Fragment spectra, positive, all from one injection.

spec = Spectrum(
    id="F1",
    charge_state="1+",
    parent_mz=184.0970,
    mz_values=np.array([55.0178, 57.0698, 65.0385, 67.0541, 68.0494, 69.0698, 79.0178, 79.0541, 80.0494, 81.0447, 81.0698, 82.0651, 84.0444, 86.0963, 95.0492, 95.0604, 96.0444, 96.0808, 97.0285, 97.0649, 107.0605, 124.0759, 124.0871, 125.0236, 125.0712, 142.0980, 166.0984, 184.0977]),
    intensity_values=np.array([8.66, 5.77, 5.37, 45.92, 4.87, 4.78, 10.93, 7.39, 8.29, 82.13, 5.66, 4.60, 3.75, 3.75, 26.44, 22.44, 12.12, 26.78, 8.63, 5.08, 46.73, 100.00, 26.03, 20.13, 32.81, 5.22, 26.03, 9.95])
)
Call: The ion is C9H14NO3+. Confidence 1.00. It comes off at 116 s.
Peaks: 55.0178 C3H3O+ | 57.0698 C4H9+ | 65.0385 C5H5+ | 67.0541 C5H7+ | 68.0494 C4H6N+ | 69.0698 C5H9+ | 79.0178 C5H3O+ | 79.0541 C6H7+ | 80.0494 C5H6N+ | 81.0698 C6H9+ | 82.0651 C5H8N+ | 95.0492 C6H7O+ (C3H7NO2 lost) | 96.0444 C5H6NO+ (C4H8O2 lost) | 96.0808 C6H10N+ (C3H4O3 lost) | 97.0285 C5H5O2+ (C4H9NO lost) | 97.0649 C6H9O+ (C3H5NO2 lost) | 124.0759 C7H10NO+ (C2H4O2 lost) | 125.0236 C6H5O3+ (C3H9N lost) | 184.0977 C9H14NO3+ (precursor)

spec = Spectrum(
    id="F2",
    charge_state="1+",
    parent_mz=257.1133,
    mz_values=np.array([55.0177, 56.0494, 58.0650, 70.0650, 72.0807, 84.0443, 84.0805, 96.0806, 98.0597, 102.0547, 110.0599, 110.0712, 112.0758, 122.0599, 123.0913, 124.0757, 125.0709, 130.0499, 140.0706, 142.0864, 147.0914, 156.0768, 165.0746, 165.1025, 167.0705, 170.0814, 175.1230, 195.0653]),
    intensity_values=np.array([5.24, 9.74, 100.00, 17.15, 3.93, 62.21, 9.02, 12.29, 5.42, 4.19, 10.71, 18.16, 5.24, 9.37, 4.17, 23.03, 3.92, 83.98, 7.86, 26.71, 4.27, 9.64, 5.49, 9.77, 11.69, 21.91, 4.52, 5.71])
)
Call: The ion is C11H17N2O5+. Confidence 0.96. It comes off at 119 s.
Peaks: 55.0177 C3H3O+ | 56.0494 C3H6N+ | 58.0650 C3H8N+ | 70.0650 C4H8N+ | 84.0443 C4H6NO+ | 84.0805 C5H10N+ | 96.0806 C6H10N+ | 98.0597 C5H8NO+ | 102.0547 C4H8NO2+ | 110.0599 C6H8NO+ | 122.0599 C7H8NO+ | 123.0913 C7H11N2+ | 124.0757 C7H10NO+ | 130.0499 C5H8NO3+ | 140.0706 C7H10NO2+ | 142.0864 C7H12NO2+ | 147.0914 C9H11N2+ | 165.1025 C9H13N2O+ (C2H4O4 lost) | 167.0705 C9H11O3+ (C2H6N2O2 lost) | 170.0814 C8H12NO3+ (C3H5NO2 lost) | 195.0653 C10H11O4+ (CH6N2O lost)

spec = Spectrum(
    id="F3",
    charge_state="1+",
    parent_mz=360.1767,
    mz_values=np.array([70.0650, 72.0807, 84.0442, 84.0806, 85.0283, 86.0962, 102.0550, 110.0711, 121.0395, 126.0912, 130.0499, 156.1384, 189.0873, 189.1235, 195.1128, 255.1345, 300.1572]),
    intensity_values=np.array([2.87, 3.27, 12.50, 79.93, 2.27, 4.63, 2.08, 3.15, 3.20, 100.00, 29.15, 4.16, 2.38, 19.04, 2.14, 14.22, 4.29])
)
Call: Ion C15H26N3O7+, likely [M+H]+ of C15H25N3O7; structure open. Likely class: Carboxylic acids and derivatives. Confidence 0.99. It comes off at 114 s.
Peaks: 84.0442 C4H6NO+ | 84.0806 C5H10N+ | 86.0962 C5H12N+ | 126.0912 C7H12NO+ | 130.0499 C5H8NO3+ | 156.1384 C9H18NO+ | 189.1235 C8H17N2O3+ | 255.1345 C12H19N2O4+
Possible structures for C15H25N3O7 [M+H]+ (probability): CC(=O)NCCCCC(NC(=O)CCC(NC(C)=O)C(=O)O)C(=O)O (in silico) (16%) | CC(=O)NC(CCCCNC(=O)CCC(NC(C)=O)C(=O)O)C(=O)O (in silico) (3%) | not listed (81%)

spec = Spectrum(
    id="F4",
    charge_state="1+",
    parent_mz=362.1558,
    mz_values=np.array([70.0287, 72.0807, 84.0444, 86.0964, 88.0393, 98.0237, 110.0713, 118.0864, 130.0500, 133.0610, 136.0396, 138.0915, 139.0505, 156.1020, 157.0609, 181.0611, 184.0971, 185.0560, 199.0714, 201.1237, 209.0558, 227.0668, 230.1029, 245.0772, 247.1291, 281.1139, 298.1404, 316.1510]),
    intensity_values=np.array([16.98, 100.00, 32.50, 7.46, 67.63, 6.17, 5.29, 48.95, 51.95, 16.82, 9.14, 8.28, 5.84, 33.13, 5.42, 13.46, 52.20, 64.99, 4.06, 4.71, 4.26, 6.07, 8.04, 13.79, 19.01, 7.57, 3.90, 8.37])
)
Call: Ion C14H24N3O8+, likely [M+H]+ of C14H23N3O8; structure open. Confidence 1.00. It comes off at 113 s.
Peaks: 70.0287 C3H4NO+ | 72.0807 C4H10N+ | 84.0444 C4H6NO+ | 86.0964 C5H12N+ | 88.0393 C3H6NO2+ | 98.0237 C4H4NO2+ | 110.0713 C5H8N3+ | 118.0864 C5H12NO2+ | 130.0500 C5H8NO3+ | 133.0610 C4H9N2O3+ | 136.0396 C7H6NO2+ | 138.0915 C8H12NO+ | 139.0505 C6H7N2O2+ | 156.1020 C8H14NO2+ | 157.0609 C6H9N2O3+ | 181.0611 C8H9N2O3+ | 184.0971 C9H14NO3+ | 185.0560 C7H9N2O4+ | 199.0714 C8H11N2O4+ | 201.1237 C9H17N2O3+ | 227.0668 C9H11N2O5+ | 230.1029 C10H16NO5+ | 245.0772 C9H13N2O6+ | 247.1291 C10H19N2O5+ | 281.1139 C13H17N2O5+ (CH7NO3 lost) | 316.1510 C13H22N3O6+ (CH2O2 lost)
Possible structures for C14H23N3O8 [M+H]+ (probability): CC(C)C(NC(=O)CCC(NC(=O)C(N)CC(=O)O)C(=O)O)C(=O)O (in silico) (21%) | Asp-Glu-Val, CC(C)C(NC(=O)C(CCC(=O)O)NC(=O)C(N)CC(=O)O)C(=O)O (6%) | not listed (73%)

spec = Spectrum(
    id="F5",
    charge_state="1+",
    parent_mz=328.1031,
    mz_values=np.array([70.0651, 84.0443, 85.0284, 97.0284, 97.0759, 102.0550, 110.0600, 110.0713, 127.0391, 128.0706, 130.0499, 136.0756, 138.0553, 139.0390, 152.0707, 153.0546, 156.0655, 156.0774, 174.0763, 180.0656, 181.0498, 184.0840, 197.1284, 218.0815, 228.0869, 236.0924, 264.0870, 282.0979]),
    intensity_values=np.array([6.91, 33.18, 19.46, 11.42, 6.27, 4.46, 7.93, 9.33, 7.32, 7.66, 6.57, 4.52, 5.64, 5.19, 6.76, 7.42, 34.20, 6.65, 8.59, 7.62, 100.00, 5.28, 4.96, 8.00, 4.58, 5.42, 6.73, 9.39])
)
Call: Ion C14H18NO8+, likely [M+H]+ of C14H17NO8; structure open. Confidence 0.95. It comes off at 119 s.
Peaks: 70.0651 C4H8N+ | 84.0443 C4H6NO+ | 85.0284 C4H5O2+ | 97.0284 C5H5O2+ | 102.0550 C4H8NO2+ | 110.0600 C6H8NO+ | 127.0391 C6H7O3+ | 128.0706 C6H10NO2+ | 130.0499 C5H8NO3+ | 136.0756 C8H10NO+ | 138.0553 C7H8NO2+ | 139.0390 C7H7O3+ | 152.0707 C8H10NO2+ | 153.0546 C8H9O3+ | 156.0655 C7H10NO3+ | 174.0763 C7H12NO4+ | 180.0656 C9H10NO3+ | 181.0498 C9H9O4+ | 218.0815 C12H12NO3+ | 228.0869 C10H14NO5+ | 236.0924 C12H14NO4+ (C2H4O4 lost) | 264.0870 C13H14NO5+ (CH2O2 + H2O lost) | 282.0979 C13H16NO6+ (CH2O2 lost)

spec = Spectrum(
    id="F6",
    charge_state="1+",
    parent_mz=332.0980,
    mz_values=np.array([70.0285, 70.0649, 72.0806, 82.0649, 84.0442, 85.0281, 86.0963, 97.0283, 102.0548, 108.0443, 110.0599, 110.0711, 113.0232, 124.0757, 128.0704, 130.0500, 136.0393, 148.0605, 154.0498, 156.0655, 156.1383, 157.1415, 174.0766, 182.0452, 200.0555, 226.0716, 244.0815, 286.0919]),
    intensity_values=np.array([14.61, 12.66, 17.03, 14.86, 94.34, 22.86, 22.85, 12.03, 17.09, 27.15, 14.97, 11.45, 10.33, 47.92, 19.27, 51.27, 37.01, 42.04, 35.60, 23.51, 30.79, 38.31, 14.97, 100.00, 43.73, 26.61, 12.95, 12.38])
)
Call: The ion is C13H18NO9+. Confidence 0.99. It comes off at 121 s.
Peaks: 70.0285 C3H4NO+ | 70.0649 C4H8N+ | 72.0806 C4H10N+ | 82.0649 C5H8N+ | 84.0442 C4H6NO+ | 85.0281 C4H5O2+ | 86.0963 C5H12N+ | 97.0283 C5H5O2+ | 102.0548 C4H8NO2+ | 108.0443 C6H6NO+ | 110.0599 C6H8NO+ | 113.0232 C5H5O3+ | 124.0757 C7H10NO+ | 128.0704 C6H10NO2+ | 130.0500 C5H8NO3+ | 136.0393 C7H6NO2+ | 148.0605 C5H10NO4+ | 154.0498 C7H8NO3+ | 156.0655 C7H10NO3+ | 174.0766 C7H12NO4+ | 182.0452 C8H8NO4+ | 200.0555 C8H10NO5+ | 226.0716 C10H12NO5+ | 244.0815 C10H14NO6+ (C3H4O3 lost) | 286.0919 C12H16NO7+ (CH2O2 lost)

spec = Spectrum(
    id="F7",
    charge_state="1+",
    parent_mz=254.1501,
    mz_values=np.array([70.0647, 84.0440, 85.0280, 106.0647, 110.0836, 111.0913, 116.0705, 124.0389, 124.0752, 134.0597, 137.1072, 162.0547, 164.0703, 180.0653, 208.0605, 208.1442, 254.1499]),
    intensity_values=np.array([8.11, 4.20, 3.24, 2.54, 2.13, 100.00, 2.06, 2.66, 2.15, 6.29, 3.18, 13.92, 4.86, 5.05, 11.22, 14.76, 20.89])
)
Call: Ion C12H20N3O3+, likely [M+H]+ of C12H19N3O3; structure open. Confidence 0.84. It comes off at 116 s.
Peaks: 70.0647 C4H8N+ | 84.0440 C4H6NO+ | 111.0913 C6H11N2+ | 134.0597 C8H8NO+ | 162.0547 C9H8NO2+ (C3H12N2O lost) | 164.0703 C9H10NO2+ (C3H10N2O lost) | 180.0653 C9H10NO3+ (C3H10N2 lost) | 208.1442 C11H18N3O+ (CH2O2 lost) | 254.1499 C12H20N3O3+ (precursor)

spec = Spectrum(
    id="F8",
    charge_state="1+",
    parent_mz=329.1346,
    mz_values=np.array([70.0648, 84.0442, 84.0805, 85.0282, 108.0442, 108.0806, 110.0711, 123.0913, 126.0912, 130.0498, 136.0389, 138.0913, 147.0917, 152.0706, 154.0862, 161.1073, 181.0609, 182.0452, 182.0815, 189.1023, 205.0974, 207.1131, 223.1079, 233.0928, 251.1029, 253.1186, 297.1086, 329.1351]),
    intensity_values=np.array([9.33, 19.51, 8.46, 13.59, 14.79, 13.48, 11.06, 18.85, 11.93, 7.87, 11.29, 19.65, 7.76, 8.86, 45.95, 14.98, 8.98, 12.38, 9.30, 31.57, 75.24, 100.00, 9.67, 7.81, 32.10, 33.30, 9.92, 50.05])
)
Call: Ion C14H21N2O7+, likely [M+H]+ of C14H20N2O7; structure open. Confidence 0.83. It comes off at 114 s.
Peaks: 70.0648 C4H8N+ | 84.0442 C4H6NO+ | 84.0805 C5H10N+ | 85.0282 C4H5O2+ | 108.0442 C6H6NO+ | 108.0806 C7H10N+ | 123.0913 C7H11N2+ | 126.0912 C7H12NO+ | 130.0498 C5H8NO3+ | 136.0389 C7H6NO2+ | 138.0913 C8H12NO+ | 147.0917 C9H11N2+ | 152.0706 C8H10NO2+ | 154.0862 C8H12NO2+ | 161.1073 C10H13N2+ | 181.0609 C8H9N2O3+ | 182.0452 C8H8NO4+ | 182.0815 C9H12NO3+ | 189.1023 C11H13N2O+ | 205.0974 C11H13N2O2+ | 207.1131 C11H15N2O2+ | 223.1079 C11H15N2O3+ | 233.0928 C12H13N2O3+ (C2H8O4 lost) | 251.1029 C12H15N2O4+ (C2H6O3 lost) | 253.1186 C12H17N2O4+ (C2H4O3 lost) | 297.1086 C13H17N2O6+ (CH4O lost) | 329.1351 C14H21N2O7+ (precursor)

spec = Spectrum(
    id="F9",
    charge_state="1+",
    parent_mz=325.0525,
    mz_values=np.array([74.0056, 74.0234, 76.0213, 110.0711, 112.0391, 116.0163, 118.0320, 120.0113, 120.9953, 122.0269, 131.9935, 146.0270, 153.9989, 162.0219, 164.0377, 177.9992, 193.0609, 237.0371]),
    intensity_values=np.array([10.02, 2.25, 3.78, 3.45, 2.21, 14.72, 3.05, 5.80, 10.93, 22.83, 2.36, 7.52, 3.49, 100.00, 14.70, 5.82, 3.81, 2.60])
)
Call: N,N'-Diacetyl-L-cystine, C10H16N2O6S2, [M+H]+, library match (level 2). SMILES CC(=O)NC(CSSCC(NC(C)=O)C(=O)O)C(=O)O. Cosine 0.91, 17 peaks. It comes off at 118 s.
Peaks: 74.0056 C2H4NS+ | 74.0234 C2H4NO2+ | 76.0213 C2H6NS+ | 112.0391 C5H6NO2+ | 116.0163 C4H6NOS+ | 118.0320 C4H8NOS+ | 120.0113 C3H6NO2S+ | 120.9953 C3H5O3S+ | 122.0269 C3H8NO2S+ | 146.0270 C5H8NO2S+ | 153.9989 C3H8NO2S2+ | 162.0219 C5H8NO3S+ | 164.0377 C5H10NO3S+ | 177.9992 C5H8NO2S2+ | 237.0371 C7H13N2O3S2+ (C3H4O3 lost)

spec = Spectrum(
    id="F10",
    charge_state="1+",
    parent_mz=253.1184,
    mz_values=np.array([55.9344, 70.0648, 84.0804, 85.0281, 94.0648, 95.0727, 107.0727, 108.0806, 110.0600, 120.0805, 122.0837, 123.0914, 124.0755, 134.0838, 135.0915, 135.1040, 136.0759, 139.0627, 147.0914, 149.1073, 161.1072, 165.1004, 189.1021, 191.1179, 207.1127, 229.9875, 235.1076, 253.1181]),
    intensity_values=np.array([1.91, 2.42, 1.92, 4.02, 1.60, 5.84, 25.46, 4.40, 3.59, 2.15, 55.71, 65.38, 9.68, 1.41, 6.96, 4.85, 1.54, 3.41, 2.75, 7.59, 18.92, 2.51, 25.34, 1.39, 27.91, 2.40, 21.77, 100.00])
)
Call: The ion is C12H17N2O4+. Likely class: Carboxylic acids and derivatives. Confidence 0.99. May be an in-source fragment of F8. It comes off at 113 s.
Peaks: 85.0281 C4H5O2+ | 107.0727 C7H9N+• | 108.0806 C7H10N+ | 110.0600 C6H8NO+ | 122.0837 C7H10N2+• | 123.0914 C7H11N2+ | 124.0755 C7H10NO+ | 135.0915 C8H11N2+ | 147.0914 C9H11N2+ | 149.1073 C9H13N2+ | 161.1072 C10H13N2+ (C2H4O4 lost) | 189.1021 C11H13N2O+ (CH2O2 + H2O lost) | 207.1127 C11H15N2O2+ (CH2O2 lost) | 235.1076 C12H15N2O3+ (H2O lost) | 253.1181 C12H17N2O4+ (precursor)

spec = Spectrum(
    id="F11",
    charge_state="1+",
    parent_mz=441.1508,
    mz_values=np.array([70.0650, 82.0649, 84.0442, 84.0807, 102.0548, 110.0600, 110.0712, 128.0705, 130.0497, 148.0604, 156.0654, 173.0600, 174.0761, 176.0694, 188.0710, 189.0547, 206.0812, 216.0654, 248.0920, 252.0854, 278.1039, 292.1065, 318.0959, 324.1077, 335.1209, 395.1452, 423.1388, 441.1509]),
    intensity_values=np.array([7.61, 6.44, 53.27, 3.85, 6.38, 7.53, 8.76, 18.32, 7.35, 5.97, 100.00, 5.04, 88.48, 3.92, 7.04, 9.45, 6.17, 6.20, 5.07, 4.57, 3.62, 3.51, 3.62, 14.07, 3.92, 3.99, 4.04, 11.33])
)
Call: C19H25N2O10+ fits the precursor and fragments; [M+H]+ of C19H24N2O10. Structure not assigned. It comes off at 117 s.
Peaks: 70.0650 C4H8N+ | 82.0649 C5H8N+ | 84.0442 C4H6NO+ | 102.0548 C4H8NO2+ | 110.0600 C6H8NO+ | 128.0705 C6H10NO2+ | 130.0497 C5H8NO3+ | 148.0604 C5H10NO4+ | 156.0654 C7H10NO3+ | 173.0600 C11H9O2+ | 174.0761 C7H12NO4+ | 188.0710 C11H10NO2+ | 189.0547 C11H9O3+ | 206.0812 C11H12NO3+ | 216.0654 C12H10NO3+ | 248.0920 C13H14NO4+ | 324.1077 C15H18NO7+ | 423.1388 C19H23N2O9+ (H2O lost) | 441.1509 C19H25N2O10+ (precursor)

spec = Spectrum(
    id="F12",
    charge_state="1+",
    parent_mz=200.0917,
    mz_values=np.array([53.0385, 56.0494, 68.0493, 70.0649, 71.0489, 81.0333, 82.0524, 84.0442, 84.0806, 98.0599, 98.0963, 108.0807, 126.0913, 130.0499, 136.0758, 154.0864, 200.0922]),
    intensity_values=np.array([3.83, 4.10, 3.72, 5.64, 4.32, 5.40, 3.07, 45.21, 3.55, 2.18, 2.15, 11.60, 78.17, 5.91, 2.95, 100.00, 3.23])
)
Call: The ion is C9H14NO4+. Confidence 0.99. It comes off at 120 s.
Peaks: 56.0494 C3H6N+ | 70.0649 C4H8N+ | 71.0489 C4H7O+ | 81.0333 C5H5O+ | 84.0442 C4H6NO+ | 108.0807 C7H10N+ (C2H4O4 lost) | 126.0913 C7H12NO+ (C2H2O3 lost) | 130.0499 C5H8NO3+ (C4H6O lost) | 154.0864 C8H12NO2+ (CH2O2 lost) | 200.0922 C9H14NO4+ (precursor)

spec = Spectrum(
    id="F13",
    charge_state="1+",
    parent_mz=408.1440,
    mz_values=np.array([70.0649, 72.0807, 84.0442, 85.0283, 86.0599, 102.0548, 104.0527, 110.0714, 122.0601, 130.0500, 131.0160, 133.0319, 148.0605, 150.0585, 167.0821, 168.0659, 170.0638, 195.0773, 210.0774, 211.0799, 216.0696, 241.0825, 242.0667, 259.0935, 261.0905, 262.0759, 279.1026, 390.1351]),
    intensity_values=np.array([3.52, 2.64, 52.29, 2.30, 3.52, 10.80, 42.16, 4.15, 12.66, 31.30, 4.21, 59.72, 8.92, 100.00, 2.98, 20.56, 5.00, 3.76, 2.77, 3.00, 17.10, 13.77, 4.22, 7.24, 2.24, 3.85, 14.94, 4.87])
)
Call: Ion C15H26N3O8S+, likely [M+H]+ of C15H25N3O8S; structure open. Confidence 0.99. It comes off at 121 s.
Peaks: 84.0442 C4H6NO+ | 102.0548 C4H8NO2+ | 104.0527 C4H10NS+ | 110.0714 C5H8N3+ | 122.0601 C7H8NO+ | 130.0500 C5H8NO3+ | 131.0160 C5H7O2S+ | 133.0319 C5H9O2S+ | 148.0605 C5H10NO4+ | 150.0585 C5H12NO2S+ | 168.0659 C8H10NO3+ | 170.0638 C8H12NOS+ | 216.0696 C9H14NO3S+ | 241.0825 C10H13N2O5+ | 242.0667 C10H12NO6+ | 279.1026 C13H17N3O2S+•
Possible structures for C15H25N3O8S [M+H]+ (probability): gamma-Glutamyl-gamma-glutamyl-methionine, CSCCC(NC(=O)CCC(NC(=O)CCC(N)C(=O)O)C(=O)O)C(=O)O (23%) | CSCCC(NC(=O)CCC(N)C(=O)NC(CCC(=O)O)C(=O)O)C(=O)O (in silico) (3%) | not listed (74%)

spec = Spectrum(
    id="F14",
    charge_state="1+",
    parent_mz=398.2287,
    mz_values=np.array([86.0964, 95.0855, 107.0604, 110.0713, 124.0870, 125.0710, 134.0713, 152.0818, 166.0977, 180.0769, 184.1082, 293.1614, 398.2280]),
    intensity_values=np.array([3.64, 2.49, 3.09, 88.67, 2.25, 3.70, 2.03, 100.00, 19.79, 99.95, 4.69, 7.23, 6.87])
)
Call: Ion C19H32N3O6+, likely [M+H]+ of C19H31N3O6; structure open. Confidence 0.94. It comes off at 121 s.
Peaks: 110.0713 C5H8N3+ | 152.0818 C7H10N3O+ | 166.0977 C8H12N3O+ | 180.0769 C8H10N3O2+ | 184.1082 C8H14N3O2+ | 398.2280 C19H32N3O6+ (precursor)

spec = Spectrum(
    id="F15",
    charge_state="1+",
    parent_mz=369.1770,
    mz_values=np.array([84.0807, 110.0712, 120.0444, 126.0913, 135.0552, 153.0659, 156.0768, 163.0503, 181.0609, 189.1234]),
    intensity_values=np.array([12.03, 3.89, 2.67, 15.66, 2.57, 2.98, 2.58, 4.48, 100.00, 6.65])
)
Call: The ion is C16H25N4O6+. Another ion of the same compound would help confirm this. Confidence 0.97. It comes off at 120 s.
Peaks: 84.0807 C5H10N+ | 126.0913 C7H12NO+ | 163.0503 C8H7N2O2+ | 181.0609 C8H9N2O3+ | 189.1234 C8H17N2O3+

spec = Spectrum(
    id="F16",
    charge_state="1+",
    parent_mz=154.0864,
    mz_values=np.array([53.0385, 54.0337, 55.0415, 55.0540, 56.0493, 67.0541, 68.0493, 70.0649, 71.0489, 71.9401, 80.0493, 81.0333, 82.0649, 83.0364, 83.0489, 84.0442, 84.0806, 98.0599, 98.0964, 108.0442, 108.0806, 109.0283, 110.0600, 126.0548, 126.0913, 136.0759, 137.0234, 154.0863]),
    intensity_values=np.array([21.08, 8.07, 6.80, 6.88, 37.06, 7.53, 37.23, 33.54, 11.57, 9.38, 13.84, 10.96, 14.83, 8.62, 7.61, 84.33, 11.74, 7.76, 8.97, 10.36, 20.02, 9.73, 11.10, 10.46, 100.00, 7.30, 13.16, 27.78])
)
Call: The ion is C8H12NO2+. Confidence 0.99. Possibly an in-source product of F12. It comes off at 116 s.
Peaks: 53.0385 C4H5+ | 54.0337 C3H4N+ | 55.0540 C4H7+ (C4H5NO2 lost) | 56.0493 C3H6N+ (C5H6O2 lost) | 67.0541 C5H7+ (C3H5NO2 lost) | 68.0493 C4H6N+ (C4H6O2 lost) | 70.0649 C4H8N+ (C4H4O2 lost) | 71.0489 C4H7O+ (C4H5NO lost) | 80.0493 C5H6N+ (C3H6O2 lost) | 81.0333 C5H5O+ (C3H7NO lost) | 82.0649 C5H8N+ (C3H4O2 lost) | 83.0489 C5H7O+ (C3H5NO lost) | 84.0442 C4H6NO+ (C4H6O lost) | 84.0806 C5H10N+ (C3H2O2 lost) | 98.0599 C5H8NO+ (C3H4O lost) | 98.0964 C6H12N+ (C2O2 lost) | 108.0442 C6H6NO+ (C2H6O lost) | 108.0806 C7H10N+ (CH2O2 lost) | 109.0283 C6H5O2+ (C2H7N lost) | 110.0600 C6H8NO+ (C2H4O lost) | 126.0548 C6H8NO2+ (C2H4 lost) | 126.0913 C7H12NO+ (CO lost) | 136.0759 C8H10NO+ (H2O lost) | 154.0863 C8H12NO2+ (precursor)

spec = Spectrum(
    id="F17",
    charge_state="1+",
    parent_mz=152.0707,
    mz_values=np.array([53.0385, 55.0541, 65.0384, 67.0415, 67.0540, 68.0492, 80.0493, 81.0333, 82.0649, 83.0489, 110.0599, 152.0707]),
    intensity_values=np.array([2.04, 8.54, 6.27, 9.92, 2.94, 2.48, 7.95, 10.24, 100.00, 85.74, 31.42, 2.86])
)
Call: The ion is C8H10NO2+. Confidence 1.00. It comes off at 118 s.
Peaks: 55.0541 C4H7+ (C4H3NO2 lost) | 65.0384 C5H5+ (C3H5NO2 lost) | 80.0493 C5H6N+ (C3H4O2 lost) | 81.0333 C5H5O+ (C3H5NO lost) | 82.0649 C5H8N+ (C3H2O2 lost) | 83.0489 C5H7O+ (C3H3NO lost) | 110.0599 C6H8NO+ (C2H2O lost) | 152.0707 C8H10NO2+ (precursor)

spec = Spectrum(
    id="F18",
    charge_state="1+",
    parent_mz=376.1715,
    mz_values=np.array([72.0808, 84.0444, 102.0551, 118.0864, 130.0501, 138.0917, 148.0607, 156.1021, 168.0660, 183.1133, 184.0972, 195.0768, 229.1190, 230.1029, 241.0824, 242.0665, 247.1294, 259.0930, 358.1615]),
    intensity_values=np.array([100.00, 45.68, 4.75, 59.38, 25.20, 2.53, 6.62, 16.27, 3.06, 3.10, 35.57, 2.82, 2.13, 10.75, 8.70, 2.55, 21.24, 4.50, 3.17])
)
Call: Ion C15H26N3O8+, likely [M+H]+ of C15H25N3O8; structure open. Likely class: Carboxylic acids and derivatives. Confidence 0.99. It comes off at 119 s.
Peaks: 72.0808 C4H10N+ | 84.0444 C4H6NO+ | 102.0551 C4H8NO2+ | 118.0864 C5H12NO2+ | 130.0501 C5H8NO3+ | 148.0607 C5H10NO4+ | 156.1021 C8H14NO2+ | 184.0972 C9H14NO3+ | 230.1029 C10H16NO5+ | 241.0824 C10H13N2O5+ | 247.1294 C10H19N2O5+ | 259.0930 C10H15N2O6+
Possible structures for C15H25N3O8 [M+H]+ (probability): CC(C)C(NC(=O)CCC(NC(=O)CCC(N)C(=O)O)C(=O)O)C(=O)O (in silico) (19%) | not listed (81%)

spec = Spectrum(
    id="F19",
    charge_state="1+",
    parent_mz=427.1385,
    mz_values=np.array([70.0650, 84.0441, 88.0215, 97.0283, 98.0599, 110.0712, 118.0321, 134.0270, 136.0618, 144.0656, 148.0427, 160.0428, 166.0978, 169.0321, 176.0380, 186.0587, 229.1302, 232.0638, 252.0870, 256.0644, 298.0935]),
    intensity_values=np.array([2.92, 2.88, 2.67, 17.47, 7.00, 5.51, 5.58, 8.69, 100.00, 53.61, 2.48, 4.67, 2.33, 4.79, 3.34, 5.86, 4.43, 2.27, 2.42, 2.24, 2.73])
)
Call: Ion C16H23N6O6S+, likely [M+H]+ of C16H22N6O6S; structure open. Confidence 0.96. It comes off at 112 s.
Peaks: 97.0283 C5H5O2+ | 98.0599 C5H8NO+ | 110.0712 C5H8N3+ | 118.0321 C4H8NOS+ | 134.0270 C4H8NO2S+ | 136.0618 C5H6N5+ | 144.0656 C6H10NO3+ | 160.0428 C6H10NO2S+ | 169.0321 C8H9O2S+ | 186.0587 C8H12NO2S+ | 229.1302 C9H17N4O3+
Possible structures for C16H22N6O6S [M+H]+ (probability): CC(=O)NC(CCSCC1OC(n2cnc3c(N)ncnc32)C(O)C1O)C(=O)O (in silico) (21%) | not listed (79%)

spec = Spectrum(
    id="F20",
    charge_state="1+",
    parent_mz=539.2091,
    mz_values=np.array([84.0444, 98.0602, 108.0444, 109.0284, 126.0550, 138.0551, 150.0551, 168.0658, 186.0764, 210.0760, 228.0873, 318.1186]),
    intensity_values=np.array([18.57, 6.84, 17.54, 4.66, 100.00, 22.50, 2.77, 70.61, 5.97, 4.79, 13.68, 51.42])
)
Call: Ion C21H35N2O14+, likely [M+H]+ of C21H34N2O14; structure open. Confidence 0.99. It comes off at 114 s.
Peaks: 84.0444 C4H6NO+ | 98.0602 C5H8NO+ | 108.0444 C6H6NO+ | 109.0284 C6H5O2+ | 126.0550 C6H8NO2+ | 138.0551 C7H8NO2+ | 168.0658 C8H10NO3+ | 186.0764 C8H12NO4+ | 210.0760 C10H12NO4+ | 228.0873 C10H14NO5+ | 318.1186 C13H20NO8+
Possible structures for C21H34N2O14 [M+H]+ (probability): (DAG)(NAM)-None, CC(=O)NC1C(OC2C(CO)OC(O)C(NC(C)=O)C2OC(C)C(=O)O)OC(COC(C)=O)C(O)C1O (12%) | CC(=O)NC1C(O)OC(CO)C(OC2OC(COC(C)=O)C(O)C(OC(C)C(=O)O)C2NC(C)=O)C1O (in silico) (8%) | (NAG)(DAM)-None, CC(=O)NC1C(OC2C(COC(C)=O)OC(O)C(NC(C)=O)C2OC(C)C(=O)O)OC(CO)C(O)C1O (5%) | not listed (75%)

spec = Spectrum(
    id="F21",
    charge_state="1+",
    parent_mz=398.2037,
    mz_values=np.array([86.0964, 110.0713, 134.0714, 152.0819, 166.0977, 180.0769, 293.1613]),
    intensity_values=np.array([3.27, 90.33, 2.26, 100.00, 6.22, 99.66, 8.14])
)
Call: Ion C17H28N5O6+, likely [M+H]+ of C17H27N5O6; structure open. Likely class: Polypeptides. Confidence 0.98. It comes off at 120 s.
Peaks: 110.0713 C5H8N3+ | 152.0819 C7H10N3O+ | 166.0977 C8H12N3O+ | 180.0769 C8H10N3O2+ | 293.1613 C14H21N4O3+
Possible structures for C17H27N5O6 [M+H]+ (probability): CC(=O)NC(Cc1cnc[nH]1)C(=O)NC(CC(C)C)C(=O)NC(CO)C(=O)O (in silico) (8%) | CCC(C)C(NC(=O)C(Cc1cnc[nH]1)NC(C)=O)C(=O)NC(CO)C(=O)O (in silico) (4%) | not listed (88%)

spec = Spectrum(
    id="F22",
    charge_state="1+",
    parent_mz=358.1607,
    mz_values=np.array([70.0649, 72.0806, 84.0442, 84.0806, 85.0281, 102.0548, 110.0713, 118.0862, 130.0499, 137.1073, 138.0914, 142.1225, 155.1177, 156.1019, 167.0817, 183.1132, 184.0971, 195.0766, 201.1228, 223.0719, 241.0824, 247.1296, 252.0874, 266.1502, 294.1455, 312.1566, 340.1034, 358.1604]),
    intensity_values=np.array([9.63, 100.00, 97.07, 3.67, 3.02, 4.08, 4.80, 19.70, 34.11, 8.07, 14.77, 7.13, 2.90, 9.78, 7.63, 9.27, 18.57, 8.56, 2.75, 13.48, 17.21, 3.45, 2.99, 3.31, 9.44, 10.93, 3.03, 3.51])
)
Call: The ion is C15H24N3O7+. Confidence 0.99. It comes off at 116 s.
Peaks: 70.0649 C4H8N+ | 72.0806 C4H10N+ | 84.0442 C4H6NO+ | 102.0548 C4H8NO2+ | 110.0713 C5H8N3+ | 118.0862 C5H12NO2+ | 130.0499 C5H8NO3+ | 137.1073 C8H13N2+ | 138.0914 C8H12NO+ | 142.1225 C8H16NO+ | 156.1019 C8H14NO2+ | 167.0817 C8H11N2O2+ | 183.1132 C9H15N2O2+ | 184.0971 C9H14NO3+ | 195.0766 C9H11N2O3+ | 223.0719 C10H11N2O4+ | 241.0824 C10H13N2O5+ | 294.1455 C14H20N3O4+ (CH2O2 + H2O lost) | 358.1604 C15H24N3O7+ (precursor)

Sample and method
Sample origin: Amycolatopsis japonicum
MS platform: Orbitrap ID-X
Study design: Spatial metabolomics of Amycolatopsis japonicum on agar plates interacting with different soil bacterial strains. The design compares a strain with a deletion of the EDDS biosynthesis gene with a strain of Sp44 as interaction partners, sampled at several positions on the plate.
Preparation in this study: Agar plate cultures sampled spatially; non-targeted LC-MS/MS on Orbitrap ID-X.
Genotype: EDDS gene deletion mutant
Setting: agar plate
Study: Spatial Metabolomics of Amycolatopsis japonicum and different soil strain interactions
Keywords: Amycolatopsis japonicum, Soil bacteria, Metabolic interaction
